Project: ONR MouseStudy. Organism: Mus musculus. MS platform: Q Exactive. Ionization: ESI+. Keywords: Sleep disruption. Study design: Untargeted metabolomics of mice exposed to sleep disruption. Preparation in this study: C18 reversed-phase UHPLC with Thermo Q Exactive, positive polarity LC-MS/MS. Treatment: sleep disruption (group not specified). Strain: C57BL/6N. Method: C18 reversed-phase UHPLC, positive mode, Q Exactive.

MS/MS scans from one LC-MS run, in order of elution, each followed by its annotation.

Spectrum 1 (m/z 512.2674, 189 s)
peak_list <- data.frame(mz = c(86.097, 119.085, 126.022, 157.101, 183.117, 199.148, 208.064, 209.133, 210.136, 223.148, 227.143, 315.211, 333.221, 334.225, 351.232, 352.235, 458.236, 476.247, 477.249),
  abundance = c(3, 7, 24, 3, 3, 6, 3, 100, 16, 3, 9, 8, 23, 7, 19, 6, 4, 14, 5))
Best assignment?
Ion C26H42NO7S+, likely [M+H]+ of C26H41NO7S; structure open. Likely class: Steroids and steroid derivatives. Estimated probability 0.77.
Peak formulas, by exact mass: m/z 476.247 C26H38NO5S+ loss of 2 H2O; m/z 351.232 C24H31O2+; m/z 333.221 C24H29O+; m/z 315.211 C24H27+; m/z 227.143 C16H19O+; m/z 209.133 C16H17+; m/z 199.148 C15H19+; m/z 126.022 C2H8NO3S+; m/z 119.085 C9H11+
Possible structures for C26H41NO7S [M+H]+ (probability): CC(CCC(=O)NCCS(=O)(=O)O)C1CCC2C3C(O)CC4=CC(=O)CCC4(C)C3CC(O)C12C (in silico) 0.11; none of these 0.89

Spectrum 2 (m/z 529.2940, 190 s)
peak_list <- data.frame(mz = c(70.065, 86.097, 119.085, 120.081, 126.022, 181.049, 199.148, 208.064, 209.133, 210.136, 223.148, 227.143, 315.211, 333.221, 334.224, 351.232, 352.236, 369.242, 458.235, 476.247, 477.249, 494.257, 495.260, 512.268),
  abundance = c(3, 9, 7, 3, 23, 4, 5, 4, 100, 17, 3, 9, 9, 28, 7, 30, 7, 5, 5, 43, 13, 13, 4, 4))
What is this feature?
Ion C26H45N2O7S+, likely [M+NH4]+ of C26H41NO7S; structure open. Likely class: Steroids and steroid derivatives. Estimated probability 0.96.
Peak formulas, by exact mass: m/z 512.268 C26H42NO7S+ loss of NH3; m/z 494.257 C26H40NO6S+ loss of H2O + NH3; m/z 476.247 C26H38NO5S+ loss of 2 H2O + NH3; m/z 458.235 C26H36NO4S+ loss of H9NO3; m/z 227.143 C16H19O+; m/z 208.064 C7H14NO4S+; m/z 199.148 C15H19+; m/z 181.049 C9H9O4+; m/z 126.022 C2H8NO3S+; m/z 119.085 C9H11+; m/z 86.097 C5H12N+

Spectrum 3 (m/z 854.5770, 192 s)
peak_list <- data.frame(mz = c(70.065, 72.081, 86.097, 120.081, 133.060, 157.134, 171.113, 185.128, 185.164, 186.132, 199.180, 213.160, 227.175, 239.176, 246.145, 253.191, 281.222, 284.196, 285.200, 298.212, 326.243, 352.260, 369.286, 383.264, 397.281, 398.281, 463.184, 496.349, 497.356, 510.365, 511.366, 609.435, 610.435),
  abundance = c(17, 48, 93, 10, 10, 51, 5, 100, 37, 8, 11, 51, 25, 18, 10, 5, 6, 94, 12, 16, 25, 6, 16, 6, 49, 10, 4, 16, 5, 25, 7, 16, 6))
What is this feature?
Ion C41H76N9O10+, likely [M+H]+ of C41H75N9O10; structure open. Likely class: Carboxylic acids and derivatives. Estimated probability 0.94.
Peak formulas, by exact mass: m/z 369.286 C19H37N4O3+; m/z 352.260 C19H34N3O3+; m/z 326.243 C17H32N3O3+; m/z 298.212 C15H28N3O3+; m/z 284.196 C14H26N3O3+; m/z 281.222 C16H29N2O2+; m/z 253.191 C14H25N2O2+; m/z 246.145 C10H20N3O4+; m/z 239.176 C13H23N2O2+; m/z 227.175 C12H23N2O2+; m/z 213.160 C11H21N2O2+; m/z 199.180 C11H23N2O+; m/z 185.164 C10H21N2O+; m/z 185.128 C9H17N2O2+; m/z 171.113 C8H15N2O2+; m/z 157.134 C8H17N2O+; m/z 133.060 C4H9N2O3+; m/z 120.081 C8H10N+; m/z 86.097 C5H12N+; m/z 72.081 C4H10N+; m/z 70.065 C4H8N+

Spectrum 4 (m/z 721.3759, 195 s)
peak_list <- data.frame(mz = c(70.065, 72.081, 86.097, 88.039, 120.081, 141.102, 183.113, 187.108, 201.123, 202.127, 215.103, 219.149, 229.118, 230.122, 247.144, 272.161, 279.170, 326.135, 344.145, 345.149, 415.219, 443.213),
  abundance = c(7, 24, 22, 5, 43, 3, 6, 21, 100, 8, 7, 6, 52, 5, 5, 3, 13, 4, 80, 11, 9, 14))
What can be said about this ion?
Ion C34H53N6O11+, likely [M+H]+ of C34H52N6O11; structure open. Likely class: Polypeptides. Estimated probability 0.99.
Peak formulas, by exact mass: m/z 443.213 C19H31N4O8+; m/z 279.170 C15H23N2O3+; m/z 247.144 C14H19N2O2+; m/z 219.149 C13H19N2O+; m/z 201.123 C9H17N2O3+; m/z 187.108 C8H15N2O3+; m/z 183.113 C9H15N2O2+; m/z 120.081 C8H10N+; m/z 88.039 C3H6NO2+; m/z 86.097 C5H12N+; m/z 72.081 C4H10N+; m/z 70.065 C4H8N+

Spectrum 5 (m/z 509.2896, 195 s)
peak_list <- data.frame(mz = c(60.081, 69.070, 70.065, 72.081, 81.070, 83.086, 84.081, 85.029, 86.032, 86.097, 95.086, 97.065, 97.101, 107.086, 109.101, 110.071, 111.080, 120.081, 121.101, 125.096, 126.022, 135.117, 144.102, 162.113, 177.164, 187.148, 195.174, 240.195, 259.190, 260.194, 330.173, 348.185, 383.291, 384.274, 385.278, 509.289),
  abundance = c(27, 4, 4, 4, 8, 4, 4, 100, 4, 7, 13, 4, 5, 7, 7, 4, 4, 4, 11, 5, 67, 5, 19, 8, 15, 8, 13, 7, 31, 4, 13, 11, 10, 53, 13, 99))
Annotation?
Ion C23H45N2O8S+, likely [M+H]+ of C23H44N2O8S; structure open. Likely class: Fatty Acyls. Estimated probability 0.96.
Peak formulas, by exact mass: m/z 509.289 precursor; m/z 384.274 C21H38NO5+; m/z 383.291 C21H39N2O4+; m/z 348.185 C16H30NO5S+; m/z 330.173 C16H28NO4S+; m/z 259.190 C14H27O4+; m/z 240.195 C14H26NO2+; m/z 195.174 C13H23O+; m/z 187.148 C14H19+; m/z 177.164 C13H21+; m/z 162.113 C7H16NO3+; m/z 144.102 C7H14NO2+; m/z 135.117 C10H15+; m/z 126.022 C2H8NO3S+; m/z 125.096 C8H13O+; m/z 121.101 C9H13+; m/z 109.101 C8H13+; m/z 107.086 C8H11+; m/z 97.101 C7H13+; m/z 95.086 C7H11+; m/z 86.097 C5H12N+; m/z 85.029 C4H5O2+; m/z 83.086 C6H11+; m/z 81.070 C6H9+; m/z 70.065 C4H8N+; m/z 60.081 C3H10N+
Possible structures for C23H44N2O8S [M+H]+ (probability): C[N+](C)(C)CC(CC(=O)[O-])OC(=O)CCCCCCCCCCCCC(=O)NCCS(=O)(=O)O (in silico) 0.22; none of these 0.78

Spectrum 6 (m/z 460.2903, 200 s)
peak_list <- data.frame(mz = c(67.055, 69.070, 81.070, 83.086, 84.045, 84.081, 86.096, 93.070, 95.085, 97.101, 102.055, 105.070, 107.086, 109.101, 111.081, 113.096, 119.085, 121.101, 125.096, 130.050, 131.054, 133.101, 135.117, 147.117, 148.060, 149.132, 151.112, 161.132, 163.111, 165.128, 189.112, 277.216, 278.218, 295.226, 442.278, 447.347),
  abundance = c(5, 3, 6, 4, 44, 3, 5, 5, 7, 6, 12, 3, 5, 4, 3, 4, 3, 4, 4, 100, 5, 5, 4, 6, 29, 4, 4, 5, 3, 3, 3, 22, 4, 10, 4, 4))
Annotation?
Ion C23H42NO8+, likely [M+H]+ of C23H41NO8; structure open. Likely class: Carboxylic acids and derivatives. Estimated probability 0.93.
Peak formulas, by exact mass: m/z 442.278 C23H40NO7+ loss of H2O; m/z 295.226 C18H31O3+; m/z 277.216 C18H29O2+; m/z 161.132 C12H17+; m/z 151.112 C10H15O+; m/z 148.060 C5H10NO4+; m/z 147.117 C11H15+; m/z 133.101 C10H13+; m/z 130.050 C5H8NO3+; m/z 125.096 C8H13O+; m/z 121.101 C9H13+; m/z 107.086 C8H11+; m/z 102.055 C4H8NO2+; m/z 97.101 C7H13+; m/z 95.085 C7H11+; m/z 93.070 C7H9+; m/z 86.096 C5H12N+; m/z 84.045 C4H6NO+; m/z 81.070 C6H9+; m/z 67.055 C5H7+

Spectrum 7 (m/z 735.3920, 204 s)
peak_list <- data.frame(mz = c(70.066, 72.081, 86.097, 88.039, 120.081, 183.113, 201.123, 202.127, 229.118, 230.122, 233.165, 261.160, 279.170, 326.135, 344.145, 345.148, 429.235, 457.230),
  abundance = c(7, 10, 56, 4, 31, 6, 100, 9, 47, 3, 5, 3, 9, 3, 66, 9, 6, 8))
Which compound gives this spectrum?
Ion C35H55N6O11+, likely [M+H]+ of C35H54N6O11; structure open. Likely class: Polypeptides. Estimated probability 0.98.
Peak formulas, by exact mass: m/z 457.230 C20H33N4O8+; m/z 279.170 C15H23N2O3+; m/z 233.165 C14H21N2O+; m/z 201.123 C9H17N2O3+; m/z 183.113 C9H15N2O2+; m/z 120.081 C8H10N+; m/z 88.039 C3H6NO2+; m/z 86.097 C5H12N+; m/z 72.081 C4H10N+; m/z 70.066 C4H8N+

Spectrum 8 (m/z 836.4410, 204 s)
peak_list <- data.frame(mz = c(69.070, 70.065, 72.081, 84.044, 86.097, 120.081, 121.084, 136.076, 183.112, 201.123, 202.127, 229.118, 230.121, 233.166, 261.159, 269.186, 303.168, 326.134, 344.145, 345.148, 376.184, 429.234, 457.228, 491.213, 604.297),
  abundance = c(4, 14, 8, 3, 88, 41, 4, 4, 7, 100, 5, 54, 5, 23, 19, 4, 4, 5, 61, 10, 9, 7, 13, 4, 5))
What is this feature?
Ion C39H62N7O13+, likely [M+H]+ of C39H61N7O13; structure open. Likely class: Polypeptides. Estimated probability 0.93.
Peak formulas, by exact mass: m/z 376.184 C14H26N5O7+; m/z 326.134 C14H20N3O6+; m/z 261.159 C15H21N2O2+; m/z 233.166 C14H21N2O+; m/z 201.123 C9H17N2O3+; m/z 183.112 C9H15N2O2+; m/z 136.076 C8H10NO+; m/z 120.081 C8H10N+; m/z 86.097 C5H12N+; m/z 72.081 C4H10N+; m/z 70.065 C4H8N+

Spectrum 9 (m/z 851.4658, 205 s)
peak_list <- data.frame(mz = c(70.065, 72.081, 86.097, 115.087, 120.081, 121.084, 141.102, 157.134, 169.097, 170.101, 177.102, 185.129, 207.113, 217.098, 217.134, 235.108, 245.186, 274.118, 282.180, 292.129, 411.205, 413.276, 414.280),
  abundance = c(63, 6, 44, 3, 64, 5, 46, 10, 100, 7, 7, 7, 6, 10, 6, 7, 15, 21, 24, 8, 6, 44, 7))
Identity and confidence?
Composition C43H63N8O10+; not identified further. Estimated probability 0.90.
Peak formulas, by exact mass: m/z 292.129 C14H18N3O4+; m/z 282.180 C14H24N3O3+; m/z 274.118 C14H16N3O3+; m/z 245.186 C12H25N2O3+; m/z 235.108 C12H15N2O3+; m/z 217.134 C13H17N2O+; m/z 217.098 C12H13N2O2+; m/z 207.113 C11H15N2O2+; m/z 185.129 C9H17N2O2+; m/z 177.102 C10H13N2O+; m/z 169.097 C8H13N2O2+; m/z 157.134 C8H17N2O+; m/z 141.102 C7H13N2O+; m/z 120.081 C8H10N+; m/z 86.097 C5H12N+; m/z 72.081 C4H10N+; m/z 70.065 C4H8N+

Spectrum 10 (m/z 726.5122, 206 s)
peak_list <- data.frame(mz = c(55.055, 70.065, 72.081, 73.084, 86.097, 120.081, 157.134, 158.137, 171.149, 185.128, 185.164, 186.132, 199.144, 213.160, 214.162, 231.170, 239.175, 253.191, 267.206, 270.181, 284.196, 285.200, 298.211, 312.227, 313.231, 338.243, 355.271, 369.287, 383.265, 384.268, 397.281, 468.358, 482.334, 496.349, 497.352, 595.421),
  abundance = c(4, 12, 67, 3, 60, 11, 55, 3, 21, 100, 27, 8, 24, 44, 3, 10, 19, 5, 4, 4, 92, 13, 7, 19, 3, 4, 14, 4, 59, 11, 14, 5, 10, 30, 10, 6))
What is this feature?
Ion C36H68N7O8+, likely [M+H]+ of C36H67N7O8; structure open. Likely class: Carboxylic acids and derivatives. Estimated probability 0.98.
Peak formulas, by exact mass: m/z 496.349 C25H46N5O5+; m/z 482.334 C24H44N5O5+; m/z 369.287 C19H37N4O3+; m/z 355.271 C18H35N4O3+; m/z 298.211 C15H28N3O3+; m/z 284.196 C14H26N3O3+; m/z 267.206 C15H27N2O2+; m/z 253.191 C14H25N2O2+; m/z 239.175 C13H23N2O2+; m/z 231.170 C11H23N2O3+; m/z 213.160 C11H21N2O2+; m/z 199.144 C10H19N2O2+; m/z 185.164 C10H21N2O+; m/z 185.128 C9H17N2O2+; m/z 171.149 C9H19N2O+; m/z 157.134 C8H17N2O+; m/z 120.081 C8H10N+; m/z 86.097 C5H12N+; m/z 72.081 C4H10N+; m/z 70.065 C4H8N+; m/z 55.055 C4H7+

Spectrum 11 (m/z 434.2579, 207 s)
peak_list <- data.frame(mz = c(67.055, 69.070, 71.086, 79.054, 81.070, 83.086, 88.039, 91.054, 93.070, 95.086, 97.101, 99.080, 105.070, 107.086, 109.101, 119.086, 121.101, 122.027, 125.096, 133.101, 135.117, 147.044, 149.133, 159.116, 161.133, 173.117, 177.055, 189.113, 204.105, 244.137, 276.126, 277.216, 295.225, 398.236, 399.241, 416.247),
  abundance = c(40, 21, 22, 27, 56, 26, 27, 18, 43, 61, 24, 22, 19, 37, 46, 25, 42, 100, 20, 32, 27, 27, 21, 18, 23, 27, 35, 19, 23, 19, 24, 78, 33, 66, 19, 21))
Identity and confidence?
Ion C21H40NO6S+, likely [M+H]+ of C21H39NO6S; structure open. Estimated probability 0.94.
Peak formulas, by exact mass: m/z 416.247 C21H38NO5S+ loss of H2O; m/z 398.236 C21H36NO4S+ loss of 2 H2O; m/z 295.225 C18H31O3+; m/z 277.216 C18H29O2+; m/z 276.126 C12H22NO4S+; m/z 244.137 C12H22NO2S+; m/z 204.105 C9H18NO2S+; m/z 189.113 C9H17O4+; m/z 177.055 C10H9O3+; m/z 173.117 C9H17O3+; m/z 161.133 C12H17+; m/z 159.116 C12H15+; m/z 149.133 C11H17+; m/z 147.044 C9H7O2+; m/z 135.117 C10H15+; m/z 133.101 C10H13+; m/z 125.096 C8H13O+; m/z 122.027 C3H8NO2S+; m/z 121.101 C9H13+; m/z 119.086 C9H11+; m/z 109.101 C8H13+; m/z 107.086 C8H11+; m/z 105.070 C8H9+; m/z 99.080 C6H11O+; m/z 97.101 C7H13+; m/z 95.086 C7H11+; m/z 93.070 C7H9+; m/z 91.054 C7H7+; m/z 88.039 C3H6NO2+; m/z 83.086 C6H11+; m/z 81.070 C6H9+; m/z 79.054 C6H7+; m/z 71.086 C5H11+; m/z 69.070 C5H9+; m/z 67.055 C5H7+

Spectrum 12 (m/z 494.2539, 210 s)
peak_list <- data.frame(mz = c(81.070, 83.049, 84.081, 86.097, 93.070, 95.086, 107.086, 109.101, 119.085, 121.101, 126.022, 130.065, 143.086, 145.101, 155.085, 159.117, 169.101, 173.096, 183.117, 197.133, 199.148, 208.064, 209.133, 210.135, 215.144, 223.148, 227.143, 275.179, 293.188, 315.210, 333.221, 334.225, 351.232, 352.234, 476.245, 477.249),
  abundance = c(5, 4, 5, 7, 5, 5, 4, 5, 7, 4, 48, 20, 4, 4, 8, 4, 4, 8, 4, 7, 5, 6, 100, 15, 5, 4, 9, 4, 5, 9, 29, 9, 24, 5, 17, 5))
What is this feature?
Composition C26H40NO6S+; not identified further. Likely class: Steroids and steroid derivatives. Estimated probability 0.97.
Peak formulas, by exact mass: m/z 476.245 C26H38NO5S+ loss of H2O; m/z 351.232 C24H31O2+; m/z 333.221 C24H29O+; m/z 315.210 C24H27+; m/z 227.143 C16H19O+; m/z 223.148 C17H19+; m/z 215.144 C15H19O+; m/z 209.133 C16H17+; m/z 208.064 C7H14NO4S+; m/z 199.148 C15H19+; m/z 197.133 C15H17+; m/z 183.117 C14H15+; m/z 173.096 C12H13O+; m/z 155.085 C12H11+; m/z 143.086 C11H11+; m/z 130.065 C9H8N+; m/z 126.022 C2H8NO3S+; m/z 121.101 C9H13+; m/z 119.085 C9H11+; m/z 109.101 C8H13+; m/z 95.086 C7H11+; m/z 93.070 C7H9+; m/z 86.097 C5H12N+; m/z 84.081 C5H10N+; m/z 83.049 C5H7O+; m/z 81.070 C6H9+
Possible structures (probability): CC(CCC(=O)NCCS(=O)(=O)O)C1CCC2C3C(O)CC4=CC(=O)CCC4(C)C3CC(O)C12C as [M+H-H2O]+ (in silico) 0.12; CC(CCC(=O)NCCS(=O)(=O)O)C1CCC2C3C=CC4=CC(=O)CCC4(C)C3CC(O)C12C as [M+H]+ (in silico) 0.09; none of these 0.79

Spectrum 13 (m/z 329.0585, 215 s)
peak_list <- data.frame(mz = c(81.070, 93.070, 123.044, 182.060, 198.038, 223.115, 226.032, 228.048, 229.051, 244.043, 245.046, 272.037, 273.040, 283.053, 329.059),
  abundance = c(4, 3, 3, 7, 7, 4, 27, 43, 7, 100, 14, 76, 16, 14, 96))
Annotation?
Ion C16H13N2O4S+, likely [M+H]+ of C16H12N2O4S; structure open. Likely class: Carboxylic acids and derivatives. Estimated probability 0.99.
Peak formulas, by exact mass: m/z 329.059 precursor; m/z 283.053 C15H11N2O2S+ loss of CH2O2; m/z 272.037 C14H10NO3S+ loss of C2H3NO; m/z 244.043 C13H10NO2S+ loss of C3H3NO2; m/z 228.048 C13H10NOS+; m/z 226.032 C13H8NOS+; m/z 198.038 C12H8NS+; m/z 182.060 C12H8NO+

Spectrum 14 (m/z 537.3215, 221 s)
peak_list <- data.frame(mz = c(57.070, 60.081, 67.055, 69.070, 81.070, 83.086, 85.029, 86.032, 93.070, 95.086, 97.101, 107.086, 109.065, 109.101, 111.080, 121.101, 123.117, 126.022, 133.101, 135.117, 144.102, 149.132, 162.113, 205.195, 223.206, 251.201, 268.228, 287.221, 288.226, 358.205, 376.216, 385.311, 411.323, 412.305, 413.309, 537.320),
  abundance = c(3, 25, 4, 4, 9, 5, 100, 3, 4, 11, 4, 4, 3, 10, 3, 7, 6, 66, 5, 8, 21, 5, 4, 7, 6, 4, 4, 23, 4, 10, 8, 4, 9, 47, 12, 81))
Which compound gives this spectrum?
Ion C25H49N2O8S+, likely [M+H]+ of C25H48N2O8S; structure open. Likely class: Fatty Acyls. Estimated probability 0.98.
Peak formulas, by exact mass: m/z 537.320 precursor; m/z 412.305 C23H42NO5+; m/z 411.323 C23H43N2O4+; m/z 376.216 C18H34NO5S+; m/z 358.205 C18H32NO4S+; m/z 287.221 C16H31O4+; m/z 268.228 C16H30NO2+; m/z 251.201 C16H27O2+; m/z 223.206 C15H27O+; m/z 205.195 C15H25+; m/z 162.113 C7H16NO3+; m/z 149.132 C11H17+; m/z 144.102 C7H14NO2+; m/z 135.117 C10H15+; m/z 133.101 C10H13+; m/z 126.022 C2H8NO3S+; m/z 123.117 C9H15+; m/z 121.101 C9H13+; m/z 109.101 C8H13+; m/z 95.086 C7H11+; m/z 93.070 C7H9+; m/z 85.029 C4H5O2+; m/z 83.086 C6H11+; m/z 81.070 C6H9+; m/z 60.081 C3H10N+
Possible structures for C25H48N2O8S [M+H]+ (probability): C[N+](C)(C)CC(CC(=O)[O-])OC(=O)CCCCCCCCCCCCCCC(=O)NCCS(=O)(=O)O (in silico) 0.21; none of these 0.79

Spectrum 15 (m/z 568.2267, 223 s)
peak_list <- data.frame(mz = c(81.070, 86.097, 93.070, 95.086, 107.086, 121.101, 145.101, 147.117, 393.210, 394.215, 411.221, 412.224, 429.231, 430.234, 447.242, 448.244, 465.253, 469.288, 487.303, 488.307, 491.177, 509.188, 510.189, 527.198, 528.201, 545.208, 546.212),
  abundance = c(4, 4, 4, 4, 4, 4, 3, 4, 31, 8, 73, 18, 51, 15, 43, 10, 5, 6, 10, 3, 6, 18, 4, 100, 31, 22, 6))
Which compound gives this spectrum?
No confident match or formula.

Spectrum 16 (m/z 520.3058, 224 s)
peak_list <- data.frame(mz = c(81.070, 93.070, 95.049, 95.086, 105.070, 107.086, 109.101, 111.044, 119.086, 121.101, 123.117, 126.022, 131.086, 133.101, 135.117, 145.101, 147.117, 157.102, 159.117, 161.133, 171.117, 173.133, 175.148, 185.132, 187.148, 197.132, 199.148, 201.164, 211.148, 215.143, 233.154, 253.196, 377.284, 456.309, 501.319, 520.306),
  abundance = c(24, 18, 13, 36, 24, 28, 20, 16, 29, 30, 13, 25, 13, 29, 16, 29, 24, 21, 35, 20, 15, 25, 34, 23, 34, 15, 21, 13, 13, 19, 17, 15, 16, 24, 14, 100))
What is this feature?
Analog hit: (((3b)-3-hydroxy-24-oxocholan-5-en-24-yl)amino)ethanesulfonic acid | CC(CCC(=O)NCCS(=O)(=O)O)C1CCC2C3CC=C4CC(O)CCC4(C)C3CCC12C | [M+H-H2O]+ | delta +56.0262 | +C3H4O. (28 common, 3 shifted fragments) That gives C29H46NO5S+. The link is tentative.
Peak formulas, by exact mass: m/z 520.306 precursor; m/z 233.154 C15H21O2+; m/z 215.143 C15H19O+; m/z 211.148 C16H19+; m/z 201.164 C15H21+; m/z 199.148 C15H19+; m/z 197.132 C15H17+; m/z 187.148 C14H19+; m/z 185.132 C14H17+; m/z 175.148 C13H19+; m/z 173.133 C13H17+; m/z 171.117 C13H15+; m/z 161.133 C12H17+; m/z 159.117 C12H15+; m/z 157.102 C12H13+; m/z 147.117 C11H15+; m/z 145.101 C11H13+; m/z 135.117 C10H15+; m/z 133.101 C10H13+; m/z 131.086 C10H11+; m/z 126.022 C2H8NO3S+; m/z 123.117 C9H15+; m/z 121.101 C9H13+; m/z 119.086 C9H11+; m/z 109.101 C8H13+; m/z 107.086 C8H11+; m/z 105.070 C8H9+; m/z 95.086 C7H11+; m/z 93.070 C7H9+; m/z 81.070 C6H9+

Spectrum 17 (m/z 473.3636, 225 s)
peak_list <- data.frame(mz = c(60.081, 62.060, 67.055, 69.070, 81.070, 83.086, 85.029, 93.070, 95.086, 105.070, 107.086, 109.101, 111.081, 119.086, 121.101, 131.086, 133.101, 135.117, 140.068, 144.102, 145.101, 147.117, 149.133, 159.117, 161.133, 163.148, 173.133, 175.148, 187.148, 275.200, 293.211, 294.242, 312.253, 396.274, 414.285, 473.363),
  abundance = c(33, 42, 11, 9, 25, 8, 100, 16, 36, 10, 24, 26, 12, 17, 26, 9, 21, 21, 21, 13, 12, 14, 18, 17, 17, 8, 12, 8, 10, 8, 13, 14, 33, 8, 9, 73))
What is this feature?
Composition C30H49O4+; not identified further. Estimated probability 0.99.
Peak formulas, by exact mass: m/z 473.363 precursor; m/z 293.211 C18H29O3+; m/z 275.200 C18H27O2+; m/z 187.148 C14H19+; m/z 175.148 C13H19+; m/z 173.133 C13H17+; m/z 163.148 C12H19+; m/z 161.133 C12H17+; m/z 159.117 C12H15+; m/z 149.133 C11H17+; m/z 147.117 C11H15+; m/z 145.101 C11H13+; m/z 135.117 C10H15+; m/z 133.101 C10H13+; m/z 131.086 C10H11+; m/z 121.101 C9H13+; m/z 119.086 C9H11+; m/z 111.081 C7H11O+; m/z 109.101 C8H13+; m/z 107.086 C8H11+; m/z 105.070 C8H9+; m/z 95.086 C7H11+; m/z 93.070 C7H9+; m/z 85.029 C4H5O2+; m/z 83.086 C6H11+; m/z 81.070 C6H9+; m/z 69.070 C5H9+; m/z 67.055 C5H7+

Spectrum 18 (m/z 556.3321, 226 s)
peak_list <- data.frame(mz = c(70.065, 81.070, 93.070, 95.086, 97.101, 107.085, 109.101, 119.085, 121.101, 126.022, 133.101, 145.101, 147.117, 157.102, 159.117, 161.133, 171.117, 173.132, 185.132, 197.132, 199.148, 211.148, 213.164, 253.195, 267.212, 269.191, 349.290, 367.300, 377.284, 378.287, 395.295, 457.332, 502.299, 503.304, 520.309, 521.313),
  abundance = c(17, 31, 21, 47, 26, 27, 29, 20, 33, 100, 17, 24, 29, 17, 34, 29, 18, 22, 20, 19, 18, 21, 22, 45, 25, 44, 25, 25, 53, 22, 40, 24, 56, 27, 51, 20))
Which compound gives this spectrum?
Ion C29H50NO7S+, likely [M+H]+ of C29H49NO7S; structure open. Likely class: Steroids and steroid derivatives. Estimated probability 0.85.
Peak formulas, by exact mass: m/z 520.309 C29H46NO5S+ loss of 2 H2O; m/z 502.299 C29H44NO4S+ loss of 3 H2O; m/z 457.332 C29H45O4+ loss of H5NO3S; m/z 395.295 C27H39O2+; m/z 377.284 C27H37O+; m/z 367.300 C26H39O+; m/z 349.290 C26H37+; m/z 269.191 C19H25O+; m/z 267.212 C20H27+; m/z 253.195 C19H25+; m/z 213.164 C16H21+; m/z 211.148 C16H19+; m/z 199.148 C15H19+; m/z 197.132 C15H17+; m/z 185.132 C14H17+; m/z 173.132 C13H17+; m/z 171.117 C13H15+; m/z 161.133 C12H17+; m/z 159.117 C12H15+; m/z 157.102 C12H13+; m/z 147.117 C11H15+; m/z 145.101 C11H13+; m/z 133.101 C10H13+; m/z 126.022 C2H8NO3S+; m/z 121.101 C9H13+; m/z 119.085 C9H11+; m/z 109.101 C8H13+; m/z 107.085 C8H11+; m/z 97.101 C7H13+; m/z 95.086 C7H11+; m/z 93.070 C7H9+; m/z 81.070 C6H9+; m/z 70.065 C4H8N+
